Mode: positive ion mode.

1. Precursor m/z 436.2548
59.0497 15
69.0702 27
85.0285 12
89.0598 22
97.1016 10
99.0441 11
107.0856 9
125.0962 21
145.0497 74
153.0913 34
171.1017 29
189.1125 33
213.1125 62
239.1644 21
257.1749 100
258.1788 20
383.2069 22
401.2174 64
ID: Ion C20H38NO9+, likely [M+NH4]+ of C20H34O9; structure open. It comes off at 3.8 min.
Annotated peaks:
m/z 59.0497 C3H7O+
m/z 69.0702 C5H9+
m/z 85.0285 C4H5O2+
m/z 89.0598 C4H9O2+
m/z 97.1016 C7H13+
m/z 99.0441 C5H7O2+
m/z 107.0856 C8H11+
m/z 125.0962 C8H13O+
m/z 145.0497 C6H9O4+
m/z 153.0913 C9H13O2+
m/z 171.1017 C9H15O3+
m/z 189.1125 C9H17O4+
m/z 213.1125 C11H17O4+
m/z 239.1644 C14H23O3+ loss of C6H15NO6
m/z 257.1749 C14H25O4+ loss of C6H13NO5
m/z 383.2069 C20H31O7+ loss of 2 H2O + NH3
m/z 401.2174 C20H33O8+ loss of H2O + NH3

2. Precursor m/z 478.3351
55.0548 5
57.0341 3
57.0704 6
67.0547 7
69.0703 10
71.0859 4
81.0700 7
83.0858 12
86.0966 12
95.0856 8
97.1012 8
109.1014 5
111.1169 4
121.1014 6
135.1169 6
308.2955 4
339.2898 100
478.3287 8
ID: Best formula C28H47NO3S as [M+H]+; not identified further. It comes off at 5.1 min.
Annotated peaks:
m/z 55.0548 C4H7+
m/z 57.0704 C4H9+
m/z 67.0547 C5H7+
m/z 69.0703 C5H9+
m/z 81.0700 C6H9+
m/z 83.0858 C6H11+
m/z 86.0966 C5H12N+
m/z 95.0856 C7H11+
m/z 97.1012 C7H13+
m/z 109.1014 C8H13+
m/z 121.1014 C9H13+
m/z 135.1169 C10H15+
m/z 308.2955 C20H38NO+ loss of C8H10O2S
m/z 339.2898 C21H39O3+ loss of C7H9NS

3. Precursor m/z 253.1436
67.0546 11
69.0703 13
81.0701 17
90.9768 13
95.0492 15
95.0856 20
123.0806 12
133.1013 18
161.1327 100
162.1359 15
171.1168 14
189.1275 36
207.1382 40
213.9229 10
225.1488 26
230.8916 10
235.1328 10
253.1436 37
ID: Ion formula C14H21O4+; adduct and structure open. It comes off at 3.7 min.
Annotated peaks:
m/z 67.0546 C5H7+ loss of C9H14O4
m/z 69.0703 C5H9+ loss of C9H12O4
m/z 81.0701 C6H9+ loss of C8H12O4
m/z 95.0492 C6H7O+ loss of C8H14O3
m/z 95.0856 C7H11+ loss of C7H10O4
m/z 123.0806 C8H11O+ loss of C6H10O3
m/z 133.1013 C10H13+ loss of C4H8O4
m/z 161.1327 C12H17+ loss of C2H4O4
m/z 171.1168 C13H15+ loss of CH6O4
m/z 189.1275 C13H17O+ loss of CH2O2 + H2O
m/z 207.1382 C13H19O2+ loss of CH2O2
m/z 225.1488 C13H21O3+ loss of CO
m/z 235.1328 C14H19O3+ loss of H2O
m/z 253.1436 precursor

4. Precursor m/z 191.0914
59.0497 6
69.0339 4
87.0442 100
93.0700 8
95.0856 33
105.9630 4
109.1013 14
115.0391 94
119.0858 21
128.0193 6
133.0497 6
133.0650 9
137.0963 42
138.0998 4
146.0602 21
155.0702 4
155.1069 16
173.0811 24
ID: Ion C8H15O5+, likely [M+H]+ of C8H14O5; structure open. It comes off at 1.6 min.
Annotated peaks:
m/z 59.0497 C3H7O+ loss of C5H8O4
m/z 69.0339 C4H5O+ loss of C4H10O4
m/z 87.0442 C4H7O2+ loss of C4H8O3
m/z 93.0700 C7H9+ loss of CH6O5
m/z 95.0856 C7H11+ loss of CH4O5
m/z 115.0391 C5H7O3+ loss of C3H8O2
m/z 133.0497 C5H9O4+ loss of C3H6O
m/z 155.0702 C8H11O3+ loss of 2 H2O
m/z 173.0811 C8H13O4+ loss of H2O
Structure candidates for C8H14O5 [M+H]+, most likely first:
5-(2-hydroxypropoxy)-5-oxopentanoic acid, CC(O)COC(=O)CCCC(=O)O 0.21
5-(3-hydroxypropoxy)-5-oxopentanoic acid, O=C(O)CCCC(=O)OCCCO 0.07
something else 0.72

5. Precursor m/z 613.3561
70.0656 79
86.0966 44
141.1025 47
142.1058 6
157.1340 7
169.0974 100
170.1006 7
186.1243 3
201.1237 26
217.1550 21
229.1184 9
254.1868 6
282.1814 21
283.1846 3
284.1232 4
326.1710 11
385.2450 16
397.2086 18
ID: Ion C28H49N6O9+, likely [M+H]+ of C28H48N6O9; structure open. Likely class: Polypeptides. It comes off at 2.9 min.
Annotated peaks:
m/z 70.0656 C4H8N+
m/z 86.0966 C5H12N+
m/z 141.1025 C7H13N2O+
m/z 157.1340 C8H17N2O+
m/z 169.0974 C8H13N2O2+
m/z 201.1237 C9H17N2O3+
m/z 217.1550 C10H21N2O3+
m/z 229.1184 C10H17N2O4+
m/z 254.1868 C13H24N3O2+
m/z 282.1814 C14H24N3O3+
m/z 326.1710 C15H24N3O5+
m/z 397.2086 C18H29N4O6+

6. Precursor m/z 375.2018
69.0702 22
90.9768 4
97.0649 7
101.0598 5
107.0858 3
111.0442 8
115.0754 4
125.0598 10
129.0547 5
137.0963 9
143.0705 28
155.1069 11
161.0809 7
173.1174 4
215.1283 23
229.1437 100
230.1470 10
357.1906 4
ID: Ion formula C18H31O8+; adduct and structure open. It comes off at 3.8 min.
Annotated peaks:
m/z 69.0702 C5H9+
m/z 97.0649 C6H9O+
m/z 101.0598 C5H9O2+
m/z 111.0442 C6H7O2+
m/z 125.0598 C7H9O2+
m/z 129.0547 C6H9O3+
m/z 137.0963 C9H13O+
m/z 143.0705 C7H11O3+
m/z 155.1069 C9H15O2+
m/z 161.0809 C7H13O4+
m/z 215.1283 C11H19O4+ loss of C7H12O4
m/z 229.1437 C12H21O4+ loss of C6H10O4

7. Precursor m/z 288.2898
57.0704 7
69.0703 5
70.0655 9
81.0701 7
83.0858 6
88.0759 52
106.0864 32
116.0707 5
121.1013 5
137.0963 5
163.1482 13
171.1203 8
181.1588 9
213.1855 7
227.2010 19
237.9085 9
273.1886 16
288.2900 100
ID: Ion formula C17H38NO2+; adduct and structure open. It comes off at 4.2 min.
Annotated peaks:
m/z 57.0704 C4H9+
m/z 69.0703 C5H9+
m/z 70.0655 C4H8N+
m/z 81.0701 C6H9+
m/z 83.0858 C6H11+
m/z 88.0759 C4H10NO+
m/z 106.0864 C4H12NO2+ loss of C13H26
m/z 121.1013 C9H13+ loss of C8H25NO2
m/z 288.2900 precursor
Structure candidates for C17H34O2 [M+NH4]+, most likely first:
Methyl hexadecanoate, CCCCCCCCCCCCCCCC(=O)OC 0.26
FA 17:0, CCCCCCCCCCCCCCCCC(=O)O 0.13
something else 0.61

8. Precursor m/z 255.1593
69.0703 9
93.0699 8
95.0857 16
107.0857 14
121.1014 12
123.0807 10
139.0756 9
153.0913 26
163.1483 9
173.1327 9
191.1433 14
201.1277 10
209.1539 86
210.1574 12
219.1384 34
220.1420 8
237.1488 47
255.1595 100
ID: Level 3: related to the [M+H]+ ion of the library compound, CC(C(=O)O)=C1CCC2(C)CCC(O)C(C)C2C1=O, with -C (-12.0000 Da). (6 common, 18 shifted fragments) That gives C14H22O4 ([M+H]+). The formula is firmer than the structure. It comes off at 3.9 min.
Annotated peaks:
m/z 69.0703 C5H9+ loss of C9H14O4
m/z 93.0699 C7H9+ loss of C7H14O4
m/z 95.0857 C7H11+ loss of C7H12O4
m/z 107.0857 C8H11+ loss of C6H12O4
m/z 121.1014 C9H13+ loss of C5H10O4
m/z 123.0807 C8H11O+ loss of C6H12O3
m/z 163.1483 C12H19+ loss of C2H4O4
m/z 173.1327 C13H17+ loss of CH6O4
m/z 191.1433 C13H19O+ loss of CH2O2 + H2O
m/z 209.1539 C13H21O2+ loss of CH2O2
m/z 219.1384 C14H19O2+ loss of 2 H2O
m/z 237.1488 C14H21O3+ loss of H2O
m/z 255.1595 precursor

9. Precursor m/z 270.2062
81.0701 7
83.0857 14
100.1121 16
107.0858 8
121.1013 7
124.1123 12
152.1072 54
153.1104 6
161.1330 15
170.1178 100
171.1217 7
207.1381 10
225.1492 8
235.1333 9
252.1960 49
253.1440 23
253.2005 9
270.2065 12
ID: Ion C15H28NO3+, likely [M+H]+ of C15H27NO3; structure open. It comes off at 3.7 min.
Annotated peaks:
m/z 81.0701 C6H9+ loss of C9H19NO3
m/z 83.0857 C6H11+ loss of C9H17NO3
m/z 100.1121 C6H14N+ loss of C9H14O3
m/z 107.0858 C8H11+ loss of C7H17NO3
m/z 121.1013 C9H13+ loss of C6H15NO3
m/z 124.1123 C8H14N+ loss of C7H14O3
m/z 152.1072 C9H14NO+ loss of C6H14O2
m/z 161.1330 C12H17+ loss of C3H11NO3
m/z 170.1178 C9H16NO2+ loss of C6H12O
m/z 207.1381 C13H19O2+ loss of C2H9NO
m/z 225.1492 C13H21O3+ loss of C2H7N
m/z 252.1960 C15H26NO2+ loss of H2O
m/z 270.2065 precursor

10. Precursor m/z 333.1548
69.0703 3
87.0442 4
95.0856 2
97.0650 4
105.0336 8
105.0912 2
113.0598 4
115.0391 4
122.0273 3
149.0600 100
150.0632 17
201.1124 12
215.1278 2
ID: Ion formula C15H25O8+; adduct and structure open. Another ion of the same compound would help confirm this. It comes off at 3.4 min.
Annotated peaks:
m/z 87.0442 C4H7O2+
m/z 105.0336 C7H5O+
m/z 115.0391 C5H7O3+
m/z 149.0600 C9H9O2+ loss of C6H16O6
m/z 201.1124 C10H17O4+ loss of C5H8O4

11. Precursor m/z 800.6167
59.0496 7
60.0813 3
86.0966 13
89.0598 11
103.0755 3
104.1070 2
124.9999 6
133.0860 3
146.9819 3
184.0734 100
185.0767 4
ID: Ion C45H87NO8P+, likely [M+H]+ of C45H86NO8P; structure open. Likely class: Glycerophospholipids. It comes off at 6.7 min.
Annotated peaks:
m/z 59.0496 C3H7O+
m/z 86.0966 C5H12N+
m/z 124.9999 C2H6O4P+
m/z 184.0734 C5H15NO4P+

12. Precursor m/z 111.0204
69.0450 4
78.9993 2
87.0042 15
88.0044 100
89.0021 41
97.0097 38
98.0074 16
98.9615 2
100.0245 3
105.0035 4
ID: Unassigned. It comes off at 5.3 min.

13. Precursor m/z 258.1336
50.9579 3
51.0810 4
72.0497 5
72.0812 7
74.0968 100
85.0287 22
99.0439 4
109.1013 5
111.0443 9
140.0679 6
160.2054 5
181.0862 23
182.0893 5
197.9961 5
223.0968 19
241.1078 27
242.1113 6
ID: Ion formula C12H20NO5+; adduct and structure open. It comes off at 2.1 min.
Annotated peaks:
m/z 85.0287 C4H5O2+ loss of C8H15NO3
m/z 109.1013 C8H13+ loss of C4H7NO5
m/z 111.0443 C6H7O2+ loss of C6H13NO3
m/z 181.0862 C10H13O3+ loss of C2H7NO2
m/z 223.0968 C12H15O4+ loss of H2O + NH3
m/z 241.1078 C12H17O5+ loss of NH3

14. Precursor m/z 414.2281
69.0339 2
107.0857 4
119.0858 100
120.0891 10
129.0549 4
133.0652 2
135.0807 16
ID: Ion C24H32NO5+, likely [M+NH4]+ of C24H28O5; structure open. It comes off at 5.5 min.
Annotated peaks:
m/z 119.0858 C9H11+
m/z 135.0807 C9H11O+

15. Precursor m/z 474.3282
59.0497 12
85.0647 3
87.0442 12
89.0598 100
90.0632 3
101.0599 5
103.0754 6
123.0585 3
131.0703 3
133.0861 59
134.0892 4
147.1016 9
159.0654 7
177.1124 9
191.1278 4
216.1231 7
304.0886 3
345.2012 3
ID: Ion C21H48NO10+, likely [M+NH4]+ of C21H44O10; structure open. Likely class: Organooxygen compounds. It comes off at 2.8 min.
Annotated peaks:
m/z 59.0497 C3H7O+
m/z 87.0442 C4H7O2+
m/z 89.0598 C4H9O2+
m/z 101.0599 C5H9O2+
m/z 103.0754 C5H11O2+
m/z 133.0861 C6H13O3+
m/z 147.1016 C7H15O3+
m/z 159.0654 C7H11O4+
m/z 177.1124 C8H17O4+
m/z 216.1231 C10H18NO4+
Structure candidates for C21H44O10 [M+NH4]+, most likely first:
CCOCCOCCOCCOCCOCCOCCOCCOCCOCCOC 0.12
something else 0.88

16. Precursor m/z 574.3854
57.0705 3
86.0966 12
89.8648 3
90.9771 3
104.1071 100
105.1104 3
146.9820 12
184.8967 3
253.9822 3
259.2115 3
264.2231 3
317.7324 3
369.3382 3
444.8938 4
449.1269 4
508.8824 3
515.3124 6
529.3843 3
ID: Ion C28H58NNaO7P+, likely [M+Na]+ of C28H58NO7P; structure open. Likely class: Glycerophospholipids. It comes off at 6.2 min.
Annotated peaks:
m/z 86.0966 C5H12N+
m/z 104.1071 C5H14NO+
m/z 146.9820 C2H5NaO4P+
m/z 515.3124 C25H49NaO7P+ loss of C3H9N

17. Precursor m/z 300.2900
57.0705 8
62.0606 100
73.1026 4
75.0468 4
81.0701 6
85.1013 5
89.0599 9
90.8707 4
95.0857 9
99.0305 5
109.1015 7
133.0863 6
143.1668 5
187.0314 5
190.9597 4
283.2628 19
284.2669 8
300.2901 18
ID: Lipid: NAE 16:0 (C18H37NO2, [M+H]+). Branching and the place of the chain on the backbone are not determined. It comes off at 6.0 min.
Annotated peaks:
m/z 57.0705 C4H9+
m/z 62.0606 C2H8NO+
m/z 81.0701 C6H9+
m/z 85.1013 C6H13+
m/z 95.0857 C7H11+
m/z 109.1015 C8H13+ loss of C10H25NO2
m/z 283.2628 C18H35O2+ loss of NH3
m/z 300.2901 precursor

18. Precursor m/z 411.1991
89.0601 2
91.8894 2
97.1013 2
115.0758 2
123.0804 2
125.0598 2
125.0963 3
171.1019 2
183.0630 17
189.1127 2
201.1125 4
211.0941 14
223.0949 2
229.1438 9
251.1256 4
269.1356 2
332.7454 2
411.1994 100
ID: Ion C19H32NaO8+, likely [M+Na]+ of C19H32O8; structure open. It comes off at 4.1 min.
Annotated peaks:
m/z 89.0601 C4H9O2+
m/z 97.1013 C7H13+
m/z 115.0758 C6H11O2+
m/z 123.0804 C8H11O+
m/z 125.0598 C7H9O2+
m/z 125.0963 C8H13O+
m/z 171.1019 C9H15O3+
m/z 183.0630 C7H12NaO4+
m/z 189.1127 C9H17O4+
m/z 201.1125 C10H17O4+
m/z 211.0941 C9H16NaO4+
m/z 223.0949 C10H16NaO4+ loss of C9H16O4
m/z 229.1438 C12H21O4+ loss of C7H11NaO4
m/z 251.1256 C12H20NaO4+ loss of C7H12O4
m/z 269.1356 C12H22NaO5+ loss of C7H10O3
m/z 411.1994 precursor

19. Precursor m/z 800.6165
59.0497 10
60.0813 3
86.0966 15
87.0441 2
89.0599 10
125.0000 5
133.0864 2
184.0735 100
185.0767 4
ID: Ion formula C45H87NO8P+; adduct and structure open. Likely class: Glycerophospholipids. It comes off at 7.2 min.
Annotated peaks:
m/z 59.0497 C3H7O+
m/z 86.0966 C5H12N+
m/z 125.0000 C2H6O4P+
m/z 184.0735 C5H15NO4P+

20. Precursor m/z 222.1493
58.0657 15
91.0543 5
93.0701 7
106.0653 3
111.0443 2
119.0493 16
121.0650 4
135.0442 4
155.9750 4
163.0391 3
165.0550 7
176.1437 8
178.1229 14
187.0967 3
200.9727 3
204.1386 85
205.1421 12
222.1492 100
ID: Ion formula C13H20NO2+; adduct and structure open. It comes off at 2.3 min.
Annotated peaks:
m/z 58.0657 C3H8N+ loss of C10H12O2
m/z 91.0543 C7H7+ loss of C6H13NO2
m/z 93.0701 C7H9+ loss of C6H11NO2
m/z 119.0493 C8H7O+ loss of C5H13NO
m/z 121.0650 C8H9O+ loss of C5H11NO
m/z 135.0442 C8H7O2+ loss of C5H13N
m/z 176.1437 C12H18N+ loss of CH2O2
m/z 178.1229 C11H16NO+ loss of C2H4O
m/z 204.1386 C13H18NO+ loss of H2O
m/z 222.1492 precursor

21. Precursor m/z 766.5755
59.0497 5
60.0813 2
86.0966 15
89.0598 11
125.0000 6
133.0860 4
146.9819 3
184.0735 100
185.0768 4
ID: Ion formula C44H81NO7P+; adduct and structure open. Likely class: Glycerophospholipids. It comes off at 6.7 min.
Annotated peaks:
m/z 59.0497 C3H7O+
m/z 86.0966 C5H12N+
m/z 125.0000 C2H6O4P+
m/z 184.0735 C5H15NO4P+

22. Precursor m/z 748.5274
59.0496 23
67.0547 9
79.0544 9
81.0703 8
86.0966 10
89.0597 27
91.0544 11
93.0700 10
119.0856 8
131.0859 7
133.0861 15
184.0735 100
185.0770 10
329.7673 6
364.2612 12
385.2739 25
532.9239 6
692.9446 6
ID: Tentative composition C43H75NO7P+. Likely class: Glycerophospholipids. It comes off at 7.2 min.
Annotated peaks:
m/z 59.0496 C3H7O+
m/z 67.0547 C5H7+
m/z 79.0544 C6H7+
m/z 81.0703 C6H9+
m/z 86.0966 C5H12N+
m/z 91.0544 C7H7+
m/z 93.0700 C7H9+
m/z 119.0856 C9H11+
m/z 131.0859 C10H11+
m/z 184.0735 C5H15NO4P+
m/z 364.2612 C18H39NO4P+
m/z 385.2739 C25H37O3+

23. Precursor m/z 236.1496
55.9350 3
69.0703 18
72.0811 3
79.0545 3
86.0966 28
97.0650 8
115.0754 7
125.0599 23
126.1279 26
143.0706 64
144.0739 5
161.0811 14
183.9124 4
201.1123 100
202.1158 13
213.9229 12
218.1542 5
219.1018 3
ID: Ion formula C10H22NO5+; adduct and structure open. It comes off at 2.6 min.
Annotated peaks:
m/z 69.0703 C5H9+ loss of C5H13NO5
m/z 97.0650 C6H9O+ loss of C4H13NO4
m/z 115.0754 C6H11O2+ loss of C4H11NO3
m/z 125.0599 C7H9O2+ loss of C3H13NO3
m/z 143.0706 C7H11O3+ loss of C3H11NO2
m/z 161.0811 C7H13O4+ loss of C3H9NO
m/z 201.1123 C10H17O4+ loss of H2O + NH3

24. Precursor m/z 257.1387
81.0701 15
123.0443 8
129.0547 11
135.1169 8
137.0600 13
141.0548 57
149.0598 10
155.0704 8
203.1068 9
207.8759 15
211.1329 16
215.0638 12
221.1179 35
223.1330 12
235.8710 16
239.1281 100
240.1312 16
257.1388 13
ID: Ion formula C13H21O5+; adduct and structure open. It comes off at 3.1 min.
Annotated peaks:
m/z 81.0701 C6H9+ loss of C7H12O5
m/z 123.0443 C7H7O2+ loss of C6H14O3
m/z 129.0547 C6H9O3+ loss of C7H12O2
m/z 135.1169 C10H15+ loss of C3H6O5
m/z 137.0600 C8H9O2+ loss of C5H12O3
m/z 141.0548 C7H9O3+ loss of C6H12O2
m/z 155.0704 C8H11O3+ loss of C5H10O2
m/z 203.1068 C13H15O2+ loss of 3 H2O
m/z 211.1329 C12H19O3+ loss of CH2O2
m/z 221.1179 C13H17O3+ loss of 2 H2O
m/z 239.1281 C13H19O4+ loss of H2O
m/z 257.1388 precursor

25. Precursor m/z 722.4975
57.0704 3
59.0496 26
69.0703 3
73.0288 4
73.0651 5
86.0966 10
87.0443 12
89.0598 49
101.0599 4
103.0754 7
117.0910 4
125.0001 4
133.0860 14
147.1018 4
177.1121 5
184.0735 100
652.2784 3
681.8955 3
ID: [M+H]+ of PC 29:1;O2, C37H72NO10P. It comes off at 6.2 min.
Annotated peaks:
m/z 59.0496 C3H7O+
m/z 73.0651 C4H9O+
m/z 86.0966 C5H12N+
m/z 87.0443 C4H7O2+
m/z 101.0599 C5H9O2+
m/z 103.0754 C5H11O2+
m/z 184.0735 C5H15NO4P+

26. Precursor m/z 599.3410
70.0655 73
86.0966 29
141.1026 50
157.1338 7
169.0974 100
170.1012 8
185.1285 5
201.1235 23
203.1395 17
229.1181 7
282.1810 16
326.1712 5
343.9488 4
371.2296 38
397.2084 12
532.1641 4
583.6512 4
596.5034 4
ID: Ion C27H47N6O9+, likely [M+H]+ of C27H46N6O9; structure open. Likely class: Polypeptides. It comes off at 2.6 min.
Annotated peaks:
m/z 70.0655 C4H8N+
m/z 86.0966 C5H12N+
m/z 141.1026 C7H13N2O+
m/z 157.1338 C8H17N2O+
m/z 169.0974 C8H13N2O2+
m/z 185.1285 C9H17N2O2+
m/z 201.1235 C9H17N2O3+
m/z 203.1395 C9H19N2O3+
m/z 229.1181 C10H17N2O4+
m/z 282.1810 C14H24N3O3+
m/z 326.1712 C15H24N3O5+
m/z 371.2296 C17H31N4O5+
m/z 397.2084 C18H29N4O6+

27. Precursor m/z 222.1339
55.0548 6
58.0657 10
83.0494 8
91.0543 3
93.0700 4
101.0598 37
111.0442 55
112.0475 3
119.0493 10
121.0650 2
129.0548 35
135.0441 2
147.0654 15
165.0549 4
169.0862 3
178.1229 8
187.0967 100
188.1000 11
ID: Ion C9H20NO5+, likely [M+NH4]+ of C9H16O5; structure open. It comes off at 2.2 min.
Annotated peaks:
m/z 55.0548 C4H7+ loss of C5H13NO5
m/z 83.0494 C5H7O+ loss of C4H13NO4
m/z 101.0598 C5H9O2+ loss of C4H11NO3
m/z 111.0442 C6H7O2+ loss of C3H13NO3
m/z 119.0493 C8H7O+ loss of CH13NO4
m/z 129.0548 C6H9O3+ loss of C3H11NO2
m/z 147.0654 C6H11O4+ loss of C3H9NO
m/z 187.0967 C9H15O4+ loss of H2O + NH3

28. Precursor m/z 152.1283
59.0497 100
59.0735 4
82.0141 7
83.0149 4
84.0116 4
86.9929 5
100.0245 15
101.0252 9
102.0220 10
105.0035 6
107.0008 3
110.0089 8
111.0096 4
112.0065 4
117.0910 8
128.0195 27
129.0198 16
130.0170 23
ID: Ion C6H18NO3+, likely [M+NH4]+ of C6H14O3; structure open. It comes off at 0.6 min.
Annotated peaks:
m/z 59.0497 C3H7O+ loss of C3H11NO2
m/z 117.0910 C6H13O2+ loss of H2O + NH3
Structure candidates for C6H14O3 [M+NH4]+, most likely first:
2-(2-Ethoxyethoxy)ethanol, CCOCCOCCO 0.19
Diglyme, COCCOCCOC 0.05
something else 0.76

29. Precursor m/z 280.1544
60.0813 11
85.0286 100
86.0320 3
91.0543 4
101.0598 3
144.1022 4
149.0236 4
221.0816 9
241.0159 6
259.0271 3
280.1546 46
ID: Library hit: Phenylacetyl-carnitine; C15H22NO4; [M]+; C[N+](C)(C)CC(CC(=O)O)OC(=O)Cc1ccccc1. Regioisomers cannot be ruled out by MS2. It comes off at 2.1 min.
Annotated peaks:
m/z 60.0813 C3H10N+ protonated trimethylamine
m/z 85.0286 C4H5O2+ acylcarnitine marker
m/z 91.0543 C7H7+ benzyl/tropylium
m/z 144.1022 C7H14NO2+ loss of C8H8O2
m/z 221.0816 C12H13O4+ (*CC(CC(=O)O)OC(=O)Cc1ccccc1)
m/z 280.1546 precursor

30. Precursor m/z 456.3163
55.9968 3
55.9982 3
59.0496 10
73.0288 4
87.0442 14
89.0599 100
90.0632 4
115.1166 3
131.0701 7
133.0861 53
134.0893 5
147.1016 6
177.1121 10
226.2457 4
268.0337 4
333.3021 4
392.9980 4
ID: Ion C21H46NO9+, likely [M+NH4]+ of C21H42O9; structure open. It comes off at 3.5 min.
Annotated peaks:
m/z 59.0496 C3H7O+
m/z 87.0442 C4H7O2+
m/z 89.0599 C4H9O2+
m/z 131.0701 C6H11O3+
m/z 133.0861 C6H13O3+
m/z 147.1016 C7H15O3+
m/z 177.1121 C8H17O4+

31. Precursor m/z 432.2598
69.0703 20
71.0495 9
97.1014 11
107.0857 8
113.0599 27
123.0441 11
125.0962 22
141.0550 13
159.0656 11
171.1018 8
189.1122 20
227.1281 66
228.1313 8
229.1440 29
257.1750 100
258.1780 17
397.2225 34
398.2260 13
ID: Ion C21H38NO8+, likely [M+NH4]+ of C21H34O8; structure open. It comes off at 4.3 min.
Annotated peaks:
m/z 69.0703 C5H9+
m/z 71.0495 C4H7O+
m/z 97.1014 C7H13+
m/z 107.0857 C8H11+
m/z 113.0599 C6H9O2+
m/z 123.0441 C7H7O2+
m/z 125.0962 C8H13O+
m/z 141.0550 C7H9O3+
m/z 159.0656 C7H11O4+
m/z 171.1018 C9H15O3+
m/z 189.1122 C9H17O4+
m/z 227.1281 C12H19O4+
m/z 229.1440 C12H21O4+
m/z 257.1750 C14H25O4+ loss of C7H13NO4
m/z 397.2225 C21H33O7+ loss of H2O + NH3

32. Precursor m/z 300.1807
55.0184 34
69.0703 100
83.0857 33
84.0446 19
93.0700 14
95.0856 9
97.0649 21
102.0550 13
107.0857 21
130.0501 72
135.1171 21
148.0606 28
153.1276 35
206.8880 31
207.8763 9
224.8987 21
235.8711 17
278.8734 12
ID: Ion formula C15H26NO5+; adduct and structure open. Likely class: Carboxylic acids and derivatives. It comes off at 3.9 min.
Annotated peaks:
m/z 55.0184 C3H3O+
m/z 69.0703 C5H9+
m/z 83.0857 C6H11+
m/z 84.0446 C4H6NO+
m/z 93.0700 C7H9+
m/z 95.0856 C7H11+
m/z 97.0649 C6H9O+
m/z 102.0550 C4H8NO2+ loss of C11H18O3
m/z 107.0857 C8H11+ loss of C7H15NO5
m/z 130.0501 C5H8NO3+ loss of C10H18O2
m/z 135.1171 C10H15+ loss of C5H11NO5
m/z 148.0606 C5H10NO4+ loss of C10H16O
m/z 153.1276 C10H17O+ loss of C5H9NO4

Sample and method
Organism: Mus musculus
Instrument: Q Exactive
Study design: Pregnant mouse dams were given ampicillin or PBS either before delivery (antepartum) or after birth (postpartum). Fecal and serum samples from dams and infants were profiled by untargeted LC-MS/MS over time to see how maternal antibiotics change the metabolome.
Material: serum
Method: C18 positive mode DDA Q Exactive
Dataset: Maternal Infant Mouse Antibiotics
Tags: antibiotics, milk
MassIVE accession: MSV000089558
